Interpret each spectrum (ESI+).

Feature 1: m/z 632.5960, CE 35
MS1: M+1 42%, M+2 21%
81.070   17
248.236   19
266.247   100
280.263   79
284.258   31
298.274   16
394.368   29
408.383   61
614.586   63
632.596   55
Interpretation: Likely formula C41H79NO4 ([M+H-H2O]+, ion C41H78NO3+). Confidence 0.93. tR 8.4 min.
Assigned peaks: 81.070 C6H9+ | 248.236 C17H30N+ | 266.247 C17H32NO+ | 280.263 C18H34NO+ | 284.258 C17H34NO2+ | 298.274 C18H36NO2+ | 394.368 C25H48NO2+ | 408.383 C26H50NO2+ | 614.586 C41H76NO2+ | 632.596 C41H78NO3+ (precursor)

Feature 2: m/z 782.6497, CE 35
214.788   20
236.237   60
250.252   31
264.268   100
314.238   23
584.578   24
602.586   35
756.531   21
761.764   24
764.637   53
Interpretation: Level 3: HexCer 40:2;O2 | C46H87NO8 | [M+H]+. tR 8.5 min.
Assigned peaks: 236.237 C16H30N+ | 250.252 C17H32N+ | 264.268 C18H34N+ | 602.586 C40H76NO2+ | 764.637 C46H86NO7+

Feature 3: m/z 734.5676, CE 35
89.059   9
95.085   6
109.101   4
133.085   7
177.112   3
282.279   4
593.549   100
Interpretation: Ion formula C40H81NO8P+; adduct and structure open. Confidence 1.00. tR 8.6 min.
Assigned peaks: 95.085 C7H11+ | 593.549 C38H73O4+

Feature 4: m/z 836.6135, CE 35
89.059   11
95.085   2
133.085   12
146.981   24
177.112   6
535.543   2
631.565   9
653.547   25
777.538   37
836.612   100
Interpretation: [M+Na]+ of PC 38:2, C46H88NO8P. This ion alone may not settle the call. Confidence 0.91. tR 8.5 min.
Assigned peaks: 95.085 C7H11+ | 146.981 C2H5NaO4P+ | 535.543 C36H71O2+ | 631.565 C41H75O4+ | 777.538 C43H79NaO8P+ | 836.612 C46H88NNaO8P+ (precursor)

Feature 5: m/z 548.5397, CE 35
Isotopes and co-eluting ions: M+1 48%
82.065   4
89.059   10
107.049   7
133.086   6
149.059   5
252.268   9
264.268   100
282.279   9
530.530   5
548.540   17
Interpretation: Ion formula C36H70NO2+; adduct and structure open. Confidence 1.00. tR 8.5 min.
Assigned peaks: 107.049 C7H7O+ | 252.268 C17H34N+ | 264.268 C18H34N+ | 282.279 C18H36NO+ | 530.530 C36H68NO+ | 548.540 C36H70NO2+ (precursor)

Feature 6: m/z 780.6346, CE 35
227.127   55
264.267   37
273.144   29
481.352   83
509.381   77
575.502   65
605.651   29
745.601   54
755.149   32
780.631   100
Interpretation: Level 3: HexCer 18:1;O2/22:2 | C46H85NO8 | [M+H]+. tR 8.5 min.
Assigned peaks: 227.127 C12H19O4+ | 264.267 C18H34N+ | 481.352 C28H49O6+ | 509.381 C30H53O6+ | 575.502 C37H67O4+ | 780.631 C46H86NO8+ (precursor)

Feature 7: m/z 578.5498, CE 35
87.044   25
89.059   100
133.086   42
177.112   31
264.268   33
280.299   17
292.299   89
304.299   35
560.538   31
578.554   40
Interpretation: Likely formula C37H71NO3 ([M+H]+, ion C37H72NO3+). Confidence 0.96. tR 8.4 min.
Assigned peaks: 87.044 C4H7O2+ | 264.268 C18H34N+ | 280.299 C19H38N+ | 292.299 C20H38N+ | 304.299 C21H38N+ | 560.538 C37H70NO2+ | 578.554 C37H72NO3+ (precursor)

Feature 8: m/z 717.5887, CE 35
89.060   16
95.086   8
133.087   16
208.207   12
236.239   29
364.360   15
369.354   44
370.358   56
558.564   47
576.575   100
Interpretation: Ion formula C40H82N2O6P+; adduct and structure open. Confidence 0.91. tR 8.5 min.
Assigned peaks: 95.086 C7H11+

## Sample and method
Source: Homo sapiens
MS platform: Obitrap ID-X Tribrid
Run details: decomposition stage: Skeletonised; method: reversed-phase C18, positive ESI, lipidomics; material: tibial bone; clinical group: deceased body donor; time: 219 days post-mortem
Title: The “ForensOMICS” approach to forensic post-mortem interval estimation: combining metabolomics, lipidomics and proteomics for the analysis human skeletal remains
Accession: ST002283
